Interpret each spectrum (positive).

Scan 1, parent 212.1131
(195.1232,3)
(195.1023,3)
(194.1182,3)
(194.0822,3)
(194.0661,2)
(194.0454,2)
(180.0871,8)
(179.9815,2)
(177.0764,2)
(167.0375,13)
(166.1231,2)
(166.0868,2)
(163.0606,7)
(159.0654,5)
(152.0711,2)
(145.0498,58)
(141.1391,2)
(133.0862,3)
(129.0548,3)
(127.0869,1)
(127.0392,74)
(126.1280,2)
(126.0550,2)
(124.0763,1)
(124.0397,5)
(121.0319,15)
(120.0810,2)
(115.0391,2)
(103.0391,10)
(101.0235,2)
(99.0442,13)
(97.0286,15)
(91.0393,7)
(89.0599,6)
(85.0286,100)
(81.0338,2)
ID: C7H18NO6+; most likely C7H14O6 as [M+NH4]+. No structure assigned. Likely class: Organooxygen compounds. Eluted at 50 s.
Peak formulas, by exact mass: 180.0871: C6H14NO5+ (CH4O lost); 163.0606: C6H11O5+ (CH7NO lost); 159.0654: C7H11O4+ (2 H2O + NH3 lost); 145.0498: C6H9O4+ (CH9NO2 lost); 127.0392: C6H7O3+ (CH11NO3 lost); 103.0391: C4H7O3+; 99.0442: C5H7O2+; 97.0286: C5H5O2+; 91.0393: C3H7O3+; 89.0599: C4H9O2+; 85.0286: C4H5O2+
Chance of each structure for C7H14O6 [M+NH4]+: Methyl beta-galactoside, COC1OC(CO)C(O)C(O)C1O 0.49; 1-(5-hydroxy-4-methoxy-1,3-dioxan-2-yl)ethane-1,2-diol, COC1OC(C(O)CO)OCC1O 0.11; none of these 0.40

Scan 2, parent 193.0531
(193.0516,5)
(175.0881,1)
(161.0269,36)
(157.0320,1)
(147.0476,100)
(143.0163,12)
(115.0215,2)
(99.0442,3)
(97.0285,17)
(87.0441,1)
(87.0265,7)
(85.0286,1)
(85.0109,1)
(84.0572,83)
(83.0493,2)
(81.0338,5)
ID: C7H13O4S+; most likely C7H12O4S as [M+H]+. No structure assigned. Eluted at 69 s.
Peak formulas, by exact mass: 193.0516: precursor; 161.0269: C6H9O3S+ (CH4O lost); 147.0476: C6H11O2S+ (CH2O2 lost); 143.0163: C6H7O2S+ (CH6O2 lost); 97.0285: C5H5O2+ (C2H8O2S lost); 87.0265: C4H7S+; 81.0338: C5H5O+

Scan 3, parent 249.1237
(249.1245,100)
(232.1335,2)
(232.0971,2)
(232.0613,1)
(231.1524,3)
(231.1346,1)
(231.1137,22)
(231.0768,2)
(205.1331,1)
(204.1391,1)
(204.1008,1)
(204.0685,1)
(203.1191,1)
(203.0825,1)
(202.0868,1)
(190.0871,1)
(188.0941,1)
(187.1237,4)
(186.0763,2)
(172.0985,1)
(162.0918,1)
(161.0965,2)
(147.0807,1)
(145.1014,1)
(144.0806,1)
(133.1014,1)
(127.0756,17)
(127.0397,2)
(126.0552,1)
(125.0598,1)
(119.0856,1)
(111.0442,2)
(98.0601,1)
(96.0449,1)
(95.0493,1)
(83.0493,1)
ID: The ion is C13H17N2O3+. Eluted at 47 s.
Peak formulas, by exact mass: 249.1245: precursor; 232.0971: C13H14NO3+ (NH3 lost); 231.1137: C13H15N2O2+ (H2O lost); 205.1331: C12H17N2O+ (CO2 lost); 203.1191: C12H15N2O+ (CH2O2 lost); 203.0825: C11H11N2O2+ (C2H6O lost); 202.0868: C12H12NO2+ (CH5NO lost); 190.0871: C11H12NO2+ (C2H5NO lost); 187.1237: C12H15N2+ (CH2O3 lost); 162.0918: C10H12NO+ (C3H5NO2 lost); 161.0965: C11H13O+ (C2H4N2O2 lost); 147.0807: C10H11O+; 145.1014: C11H13+; 144.0806: C10H10N+; 133.1014: C10H13+; 127.0756: C7H11O2+; 127.0397: C6H7O3+; 126.0552: C6H8NO2+; 125.0598: C7H9O2+; 119.0856: C9H11+; 111.0442: C6H7O2+; 98.0601: C5H8NO+; 96.0449: C5H6NO+; 95.0493: C6H7O+; 83.0493: C5H7O+

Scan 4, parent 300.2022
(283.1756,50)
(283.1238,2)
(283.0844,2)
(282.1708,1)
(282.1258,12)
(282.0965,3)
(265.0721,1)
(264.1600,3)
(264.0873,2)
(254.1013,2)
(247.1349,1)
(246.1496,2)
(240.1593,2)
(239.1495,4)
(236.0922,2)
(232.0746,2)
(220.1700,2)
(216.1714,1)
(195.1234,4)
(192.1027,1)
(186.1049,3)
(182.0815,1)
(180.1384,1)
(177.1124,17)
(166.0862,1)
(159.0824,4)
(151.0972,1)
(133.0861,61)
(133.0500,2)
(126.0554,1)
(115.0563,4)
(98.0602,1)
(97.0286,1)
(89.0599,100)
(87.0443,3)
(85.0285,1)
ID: [M+NH4]+ of C12H26O7: Hexaethylene glycol, OCCOCCOCCOCCOCCOCCO. Likely class: Organooxygen compounds. Eluted at 44 s.
Peak formulas, by exact mass: 283.1756: C12H27O7+ (NH3 lost); 195.1234: C8H19O5+; 133.0861: C6H13O3+; 89.0599: C4H9O2+
Chance of each structure for C12H26O7 [M+NH4]+: Hexaethylene glycol, OCCOCCOCCOCCOCCOCCO 0.93; none of these 0.07

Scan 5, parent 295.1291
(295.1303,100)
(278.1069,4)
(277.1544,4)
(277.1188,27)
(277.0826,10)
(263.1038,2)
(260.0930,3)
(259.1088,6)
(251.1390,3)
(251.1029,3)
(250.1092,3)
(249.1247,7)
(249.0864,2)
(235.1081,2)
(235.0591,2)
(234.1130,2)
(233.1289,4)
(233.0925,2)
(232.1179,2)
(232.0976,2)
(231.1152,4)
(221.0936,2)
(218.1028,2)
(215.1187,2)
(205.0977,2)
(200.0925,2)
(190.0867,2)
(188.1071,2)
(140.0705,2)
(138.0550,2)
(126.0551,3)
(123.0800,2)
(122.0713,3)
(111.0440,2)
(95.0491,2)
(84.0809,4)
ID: The ion is C14H19N2O5+. Eluted at 75 s.
Peak formulas, by exact mass: 295.1303: precursor; 277.1188: C14H17N2O4+ (H2O lost); 263.1038: C13H15N2O4+ (CH4O lost); 260.0930: C14H14NO4+ (H2O + NH3 lost); 259.1088: C14H15N2O3+ (2 H2O lost); 251.1390: C13H19N2O3+ (CO2 lost); 251.1029: C12H15N2O4+ (C2H4O lost); 249.0864: C12H13N2O4+ (C2H6O lost); 235.1081: C12H15N2O3+ (C2H4O2 lost); 234.1130: C13H16NO3+ (CH3NO2 lost); 233.1289: C13H17N2O2+ (CH2O3 lost); 233.0925: C12H13N2O3+ (C2H6O2 lost); 232.0976: C13H14NO3+ (CH5NO2 lost); 218.1028: C9H16NO5+ (C5H3N lost); 215.1187: C13H15N2O+ (CH4O4 lost); 205.0977: C11H13N2O2+ (C3H6O3 lost); 200.0925: C9H14NO4+ (C5H5NO lost); 190.0867: C11H12NO2+; 188.1071: C12H14NO+; 140.0705: C7H10NO2+; 138.0550: C7H8NO2+; 126.0551: C6H8NO2+; 123.0800: C8H11O+; 111.0440: C6H7O2+; 95.0491: C6H7O+; 84.0809: C5H10N+

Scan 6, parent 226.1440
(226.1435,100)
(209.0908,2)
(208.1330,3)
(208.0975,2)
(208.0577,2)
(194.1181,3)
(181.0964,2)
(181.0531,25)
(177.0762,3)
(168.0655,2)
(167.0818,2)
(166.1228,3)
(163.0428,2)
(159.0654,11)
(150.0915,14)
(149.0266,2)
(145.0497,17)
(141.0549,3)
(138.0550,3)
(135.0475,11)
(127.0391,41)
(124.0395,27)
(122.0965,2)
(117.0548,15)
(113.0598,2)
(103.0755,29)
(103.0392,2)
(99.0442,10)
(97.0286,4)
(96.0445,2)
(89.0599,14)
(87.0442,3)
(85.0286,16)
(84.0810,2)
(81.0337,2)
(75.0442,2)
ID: C12H20NO3+ fits the precursor and fragments; [M+H]+ of C12H19NO3. Structure not assigned. Eluted at 62 s.
Peak formulas, by exact mass: 226.1435: precursor; 208.1330: C12H18NO2+ (H2O lost); 194.1181: C11H16NO2+ (CH4O lost); 168.0655: C8H10NO3+ (C4H10 lost); 166.1228: C10H16NO+ (C2H4O2 lost); 150.0915: C9H12NO+ (C3H8O2 lost); 141.0549: C7H9O3+ (C5H11N lost); 138.0550: C7H8NO2+ (C5H12O lost); 127.0391: C6H7O3+ (C6H13N lost); 124.0395: C6H6NO2+; 117.0548: C5H9O3+; 113.0598: C6H9O2+; 103.0755: C5H11O2+; 99.0442: C5H7O2+; 97.0286: C5H5O2+; 96.0445: C5H6NO+; 87.0442: C4H7O2+; 85.0286: C4H5O2+; 84.0810: C5H10N+; 81.0337: C5H5O+; 75.0442: C3H7O2+

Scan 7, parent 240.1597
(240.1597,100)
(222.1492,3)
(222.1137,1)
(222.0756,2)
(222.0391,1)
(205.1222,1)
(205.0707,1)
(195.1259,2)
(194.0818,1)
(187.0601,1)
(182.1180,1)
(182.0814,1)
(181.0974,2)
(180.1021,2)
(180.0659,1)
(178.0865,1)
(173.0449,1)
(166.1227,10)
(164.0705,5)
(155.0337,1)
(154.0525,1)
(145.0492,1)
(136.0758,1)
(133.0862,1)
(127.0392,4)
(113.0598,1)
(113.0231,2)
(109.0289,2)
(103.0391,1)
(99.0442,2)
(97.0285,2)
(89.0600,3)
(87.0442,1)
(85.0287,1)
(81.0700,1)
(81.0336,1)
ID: Tentative composition C13H22NO3+. Eluted at 50 s.
Peak formulas, by exact mass: 240.1597: precursor; 222.1492: C13H20NO2+ (H2O lost); 205.1222: C13H17O2+ (H2O + NH3 lost); 195.1259: C11H17NO2+•; 182.1180: C10H16NO2+ (C3H6O lost); 182.0814: C9H12NO3+ (C4H10 lost); 180.1021: C10H14NO2+ (C3H8O lost); 178.0865: C10H12NO2+ (C3H10O lost); 166.1227: C10H16NO+ (C3H6O2 lost); 136.0758: C8H10NO+; 127.0392: C6H7O3+; 113.0598: C6H9O2+; 113.0231: C5H5O3+; 109.0289: C6H5O2+; 103.0391: C4H7O3+; 99.0442: C5H7O2+; 97.0285: C5H5O2+; 87.0442: C4H7O2+; 85.0287: C4H5O2+; 81.0700: C6H9+; 81.0336: C5H5O+

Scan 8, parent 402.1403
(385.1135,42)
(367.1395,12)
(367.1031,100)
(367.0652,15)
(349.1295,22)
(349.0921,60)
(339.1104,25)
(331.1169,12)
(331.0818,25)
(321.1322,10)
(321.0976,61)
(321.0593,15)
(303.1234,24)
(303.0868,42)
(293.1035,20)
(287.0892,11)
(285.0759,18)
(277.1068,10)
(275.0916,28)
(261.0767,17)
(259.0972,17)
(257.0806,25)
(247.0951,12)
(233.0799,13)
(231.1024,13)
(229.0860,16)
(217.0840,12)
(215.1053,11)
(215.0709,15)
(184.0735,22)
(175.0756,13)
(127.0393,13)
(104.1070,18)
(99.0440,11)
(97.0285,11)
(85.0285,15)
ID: C17H24NO10+; most likely C17H20O10 as [M+NH4]+. No structure assigned. Eluted at 49 s.
Peak formulas, by exact mass: 385.1135: C17H21O10+ (NH3 lost); 367.1031: C17H19O9+ (H2O + NH3 lost); 349.0921: C17H17O8+ (2 H2O + NH3 lost); 331.0818: C17H15O7+ (H9NO3 lost); 321.0976: C16H17O7+ (CH7NO3 lost); 303.0868: C16H15O6+ (CH9NO4 lost); 285.0759: C16H13O5+; 277.1068: C15H17O5+; 275.0916: C15H15O5+; 261.0767: C14H13O5+; 259.0972: C15H15O4+; 257.0806: C15H13O4+; 231.1024: C14H15O3+; 229.0860: C14H13O3+; 215.0709: C13H11O3+; 184.0735: C9H12O4+•; 175.0756: C11H11O2+; 127.0393: C6H7O3+; 99.0440: C5H7O2+; 97.0285: C5H5O2+; 85.0285: C4H5O2+

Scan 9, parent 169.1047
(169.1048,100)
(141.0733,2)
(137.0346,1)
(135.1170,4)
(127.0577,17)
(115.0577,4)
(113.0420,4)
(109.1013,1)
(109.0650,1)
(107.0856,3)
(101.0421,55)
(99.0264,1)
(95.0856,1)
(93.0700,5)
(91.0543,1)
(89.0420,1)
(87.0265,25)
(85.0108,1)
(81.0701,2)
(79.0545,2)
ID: The ion is C10H17S+. Eluted at 74 s.
Peak formulas, by exact mass: 169.1048: precursor; 135.1170: C10H15+ (H2S lost); 127.0577: C7H11S+ (C3H6 lost); 115.0577: C6H11S+ (C4H6 lost); 113.0420: C6H9S+ (C4H8 lost); 107.0856: C8H11+ (C2H6S lost); 101.0421: C5H9S+ (C5H8 lost); 93.0700: C7H9+ (C3H8S lost); 87.0265: C4H7S+ (C6H10 lost); 81.0701: C6H9+ (C4H8S lost); 79.0545: C6H7+ (C4H10S lost)

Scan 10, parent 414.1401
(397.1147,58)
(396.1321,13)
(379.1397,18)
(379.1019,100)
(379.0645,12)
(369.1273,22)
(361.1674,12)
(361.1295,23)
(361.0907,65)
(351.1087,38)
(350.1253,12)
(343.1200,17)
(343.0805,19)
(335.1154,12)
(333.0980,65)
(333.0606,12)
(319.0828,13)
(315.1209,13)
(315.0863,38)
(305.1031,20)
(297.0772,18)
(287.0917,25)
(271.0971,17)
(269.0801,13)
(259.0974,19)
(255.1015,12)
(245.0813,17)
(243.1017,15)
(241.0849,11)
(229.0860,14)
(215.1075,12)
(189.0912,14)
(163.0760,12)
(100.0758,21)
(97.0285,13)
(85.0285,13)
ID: The ion is C18H24NO10+. Eluted at 48 s.
Peak formulas, by exact mass: 379.1019: C18H19O9+ (H2O + NH3 lost); 351.1087: C17H19O8+ (CH5NO2 lost); 333.0980: C17H17O7+ (CH7NO3 lost); 333.0606: C16H13O8+ (C2H11NO2 lost); 315.0863: C17H15O6+ (CH9NO4 lost); 305.1031: C16H17O6+; 287.0917: C16H15O5+; 271.0971: C16H15O4+; 259.0974: C15H15O4+; 255.1015: C16H15O3+; 245.0813: C14H13O4+; 243.1017: C15H15O3+; 229.0860: C14H13O3+; 215.1075: C14H15O2+; 189.0912: C12H13O2+; 163.0760: C10H11O2+; 97.0285: C5H5O2+; 85.0285: C4H5O2+

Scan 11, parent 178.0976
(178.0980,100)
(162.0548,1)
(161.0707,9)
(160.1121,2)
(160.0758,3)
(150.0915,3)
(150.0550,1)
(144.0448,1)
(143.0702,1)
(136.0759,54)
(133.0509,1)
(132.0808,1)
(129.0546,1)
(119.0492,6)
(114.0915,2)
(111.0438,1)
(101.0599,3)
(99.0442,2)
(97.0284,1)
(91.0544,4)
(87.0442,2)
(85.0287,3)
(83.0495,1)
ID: The ion is C9H12N3O+. Eluted at 71 s.
Peak formulas, by exact mass: 178.0980: precursor; 161.0707: C9H9N2O+ (NH3 lost); 136.0759: C8H10NO+ (CH2N2 lost); 119.0492: C8H7O+ (CH5N3 lost); 91.0544: C7H7+ (C2H5N3O lost)

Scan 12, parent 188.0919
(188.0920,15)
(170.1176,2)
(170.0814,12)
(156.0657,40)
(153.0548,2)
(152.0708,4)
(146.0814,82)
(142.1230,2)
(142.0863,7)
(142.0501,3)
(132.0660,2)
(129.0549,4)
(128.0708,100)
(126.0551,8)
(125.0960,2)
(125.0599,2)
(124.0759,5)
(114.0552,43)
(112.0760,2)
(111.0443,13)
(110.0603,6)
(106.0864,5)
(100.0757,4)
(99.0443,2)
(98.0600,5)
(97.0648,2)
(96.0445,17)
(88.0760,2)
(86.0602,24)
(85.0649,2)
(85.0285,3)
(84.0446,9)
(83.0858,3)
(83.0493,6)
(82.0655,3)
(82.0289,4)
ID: The ion is C8H14NO4+. Likely class: Organooxygen compounds. Eluted at 75 s.
Peak formulas, by exact mass: 188.0920: precursor; 170.0814: C8H12NO3+ (H2O lost); 156.0657: C7H10NO3+ (CH4O lost); 152.0708: C8H10NO2+ (2 H2O lost); 146.0814: C6H12NO3+ (C2H2O lost); 142.0863: C7H12NO2+ (CH2O2 lost); 128.0708: C6H10NO2+ (C2H4O2 lost); 126.0551: C6H8NO2+ (C2H6O2 lost); 124.0759: C7H10NO+ (CH2O2 + H2O lost); 114.0552: C5H8NO2+ (C3H6O2 lost); 111.0443: C6H7O2+ (C2H7NO2 lost); 110.0603: C6H8NO+ (C2H6O3 lost); 106.0864: C4H12NO2+ (C4H2O2 lost); 98.0600: C5H8NO+ (C3H6O3 lost); 96.0445: C5H6NO+ (C3H8O3 lost); 86.0602: C4H8NO+; 84.0446: C4H6NO+; 83.0493: C5H7O+; 82.0289: C4H4NO+

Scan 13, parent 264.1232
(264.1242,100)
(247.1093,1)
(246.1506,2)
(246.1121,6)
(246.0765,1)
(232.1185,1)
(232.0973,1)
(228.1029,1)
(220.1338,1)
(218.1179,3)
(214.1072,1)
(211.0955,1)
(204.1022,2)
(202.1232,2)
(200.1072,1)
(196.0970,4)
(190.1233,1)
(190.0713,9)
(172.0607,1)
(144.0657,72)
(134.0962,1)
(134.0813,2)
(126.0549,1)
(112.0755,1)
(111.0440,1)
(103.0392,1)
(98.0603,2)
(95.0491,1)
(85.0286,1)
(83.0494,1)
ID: C14H18NO4+; most likely C14H17NO4 as [M+H]+. No structure assigned. Eluted at 70 s.
Peak formulas, by exact mass: 264.1242: precursor; 246.1121: C14H16NO3+ (H2O lost); 218.1179: C13H16NO2+ (CH2O2 lost); 196.0970: C10H14NO3+ (C4H4O lost); 144.0657: C6H10NO3+
Chance of each structure for C14H17NO4 [M+H]+: 2-morpholin-4-yl-4-oxo-4-phenylbutanoic acid, O=C(CC(C(=O)O)N1CCOCC1)c1ccccc1 0.31; none of these 0.69

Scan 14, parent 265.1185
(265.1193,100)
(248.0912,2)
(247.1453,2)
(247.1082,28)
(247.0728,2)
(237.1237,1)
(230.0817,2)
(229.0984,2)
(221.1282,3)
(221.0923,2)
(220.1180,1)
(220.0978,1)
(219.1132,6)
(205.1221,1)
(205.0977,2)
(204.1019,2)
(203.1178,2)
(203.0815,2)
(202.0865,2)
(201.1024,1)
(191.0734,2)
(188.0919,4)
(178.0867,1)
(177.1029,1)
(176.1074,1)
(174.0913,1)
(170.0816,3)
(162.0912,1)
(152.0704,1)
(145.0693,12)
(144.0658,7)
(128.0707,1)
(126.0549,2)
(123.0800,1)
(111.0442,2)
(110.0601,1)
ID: The ion is C13H17N2O4+. Eluted at 76 s.
Peak formulas, by exact mass: 265.1193: precursor; 248.0912: C13H14NO4+ (NH3 lost); 247.1082: C13H15N2O3+ (H2O lost); 230.0817: C13H12NO3+ (H2O + NH3 lost); 229.0984: C13H13N2O2+ (2 H2O lost); 221.1282: C12H17N2O2+ (CO2 lost); 221.0923: C11H13N2O3+ (C2H4O lost); 220.0978: C12H14NO3+ (CH3NO lost); 219.1132: C12H15N2O2+ (CH2O2 lost); 205.0977: C11H13N2O2+ (C2H4O2 lost); 204.1019: C12H14NO2+ (CH3NO2 lost); 203.1178: C12H15N2O+ (CH2O3 lost); 203.0815: C11H11N2O2+ (C2H6O2 lost); 202.0865: C12H12NO2+ (CH5NO2 lost); 201.1024: C12H13N2O+ (CH2O2 + H2O lost); 188.0919: C8H14NO4+ (C5H3N lost); 176.1074: C11H14NO+ (C2H3NO3 lost); 170.0816: C8H12NO3+ (C5H5NO lost); 152.0704: C8H10NO2+; 144.0658: C6H10NO3+; 126.0549: C6H8NO2+; 111.0442: C6H7O2+

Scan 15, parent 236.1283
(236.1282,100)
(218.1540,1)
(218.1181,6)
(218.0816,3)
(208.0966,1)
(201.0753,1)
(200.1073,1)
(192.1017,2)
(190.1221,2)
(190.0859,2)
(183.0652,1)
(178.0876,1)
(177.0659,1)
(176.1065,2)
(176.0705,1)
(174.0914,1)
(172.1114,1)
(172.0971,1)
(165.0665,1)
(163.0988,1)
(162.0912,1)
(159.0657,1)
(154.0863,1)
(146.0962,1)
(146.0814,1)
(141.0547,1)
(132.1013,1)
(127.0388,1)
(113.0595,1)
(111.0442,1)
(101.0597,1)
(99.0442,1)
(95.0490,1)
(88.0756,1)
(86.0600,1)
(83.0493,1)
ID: The ion is C13H18NO3+. Eluted at 73 s.
Peak formulas, by exact mass: 236.1282: precursor; 218.1181: C13H16NO2+ (H2O lost); 208.0966: C11H14NO3+ (C2H4 lost); 200.1073: C13H14NO+ (2 H2O lost); 192.1017: C11H14NO2+ (C2H4O lost); 190.1221: C12H16NO+ (CH2O2 lost); 190.0859: C11H12NO2+ (C2H6O lost); 176.1065: C11H14NO+ (C2H4O2 lost); 176.0705: C10H10NO2+ (C3H8O lost); 174.0914: C11H12NO+ (C2H6O2 lost); 172.1114: C12H14N+ (CH2O2 + H2O lost); 172.0971: C8H14NO3+ (C5H4 lost); 163.0988: C10H13NO+•; 162.0912: C10H12NO+ (C3H6O2 lost); 154.0863: C8H12NO2+ (C5H6O lost); 146.0962: C10H12N+ (C3H6O3 lost); 146.0814: C6H12NO3+ (C7H6 lost); 141.0547: C7H9O3+ (C6H9N lost); 132.1013: C6H14NO2+; 127.0388: C6H7O3+; 113.0595: C6H9O2+; 111.0442: C6H7O2+; 101.0597: C5H9O2+; 99.0442: C5H7O2+; 95.0490: C6H7O+; 88.0756: C4H10NO+; 86.0600: C4H8NO+; 83.0493: C5H7O+

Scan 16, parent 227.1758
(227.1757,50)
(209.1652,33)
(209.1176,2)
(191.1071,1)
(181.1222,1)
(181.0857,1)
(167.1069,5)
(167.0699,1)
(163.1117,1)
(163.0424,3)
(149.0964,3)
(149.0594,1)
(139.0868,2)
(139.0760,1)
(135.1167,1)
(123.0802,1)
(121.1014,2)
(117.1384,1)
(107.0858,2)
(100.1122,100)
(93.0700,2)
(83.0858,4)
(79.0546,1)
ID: The ion is C12H23N2O2+. Eluted at 51 s.
Peak formulas, by exact mass: 227.1757: precursor; 209.1652: C12H21N2O+ (H2O lost); 167.1069: C10H15O2+ (C2H8N2 lost); 100.1122: C6H14N+; 83.0858: C6H11+

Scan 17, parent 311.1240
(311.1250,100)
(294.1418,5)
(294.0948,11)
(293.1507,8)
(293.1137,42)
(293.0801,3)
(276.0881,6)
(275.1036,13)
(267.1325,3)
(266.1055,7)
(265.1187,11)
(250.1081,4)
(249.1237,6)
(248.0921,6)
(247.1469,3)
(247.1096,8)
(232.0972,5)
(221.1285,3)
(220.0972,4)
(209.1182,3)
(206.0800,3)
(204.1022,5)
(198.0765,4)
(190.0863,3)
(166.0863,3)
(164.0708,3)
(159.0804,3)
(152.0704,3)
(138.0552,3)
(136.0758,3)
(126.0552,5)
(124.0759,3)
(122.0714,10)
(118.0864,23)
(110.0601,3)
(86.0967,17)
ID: C14H19N2O6+; most likely C14H18N2O6 as [M+H]+. No structure assigned. Eluted at 74 s.
Peak formulas, by exact mass: 311.1250: precursor; 293.1137: C14H17N2O5+ (H2O lost); 275.1036: C14H15N2O4+ (2 H2O lost); 265.1187: C13H17N2O4+ (CH2O2 lost); 250.1081: C13H16NO4+ (CH3NO2 lost); 249.1237: C13H17N2O3+ (CH2O3 lost); 248.0921: C13H14NO4+ (CH5NO2 lost); 232.0972: C13H14NO3+ (CH5NO3 lost); 221.1285: C12H17N2O2+ (C2H2O4 lost); 220.0972: C12H14NO3+ (C2H5NO3 lost); 209.1182: C12H17O3+; 204.1022: C12H14NO2+; 198.0765: C9H12NO4+; 190.0863: C11H12NO2+; 166.0863: C9H12NO2+; 164.0708: C9H10NO2+; 159.0804: C11H11O+; 152.0704: C8H10NO2+; 138.0552: C7H8NO2+; 136.0758: C8H10NO+; 126.0552: C6H8NO2+; 118.0864: C5H12NO2+; 110.0601: C6H8NO+; 86.0967: C5H12N+
Chance of each structure for C14H18N2O6 [M+H]+: O=C(O)CCCCN=CC=C1C=C(C(=O)O)NC(C(=O)O)C1 0.42; Valine-betaxanthin, CC(C)C(N=CC=C1C=C(C(=O)O)NC(C(=O)O)C1)C(=O)O 0.08; none of these 0.50

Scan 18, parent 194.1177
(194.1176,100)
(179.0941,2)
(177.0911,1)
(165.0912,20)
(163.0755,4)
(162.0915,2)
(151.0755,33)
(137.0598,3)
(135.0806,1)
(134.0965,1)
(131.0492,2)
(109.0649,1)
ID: The ion is C11H16NO2+. Likely class: Tetrahydroisoquinolines. Eluted at 71 s.
Peak formulas, by exact mass: 194.1176: precursor; 165.0912: C10H13O2+ (CH3N lost); 163.0755: C10H11O2+ (CH5N lost); 162.0915: C10H12NO+ (CH4O lost); 151.0755: C9H11O2+ (C2H5N lost); 137.0598: C8H9O2+ (C3H7N lost); 134.0965: C9H12N+ (C2H4O2 lost); 131.0492: C9H7O+ (C2H9NO lost)

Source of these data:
Source given for the study: Ocean Environmental Samples
Acquired on: Q Exactive
Method: Q Exactive
Study: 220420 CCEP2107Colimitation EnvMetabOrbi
Keywords: Ocean
Accession: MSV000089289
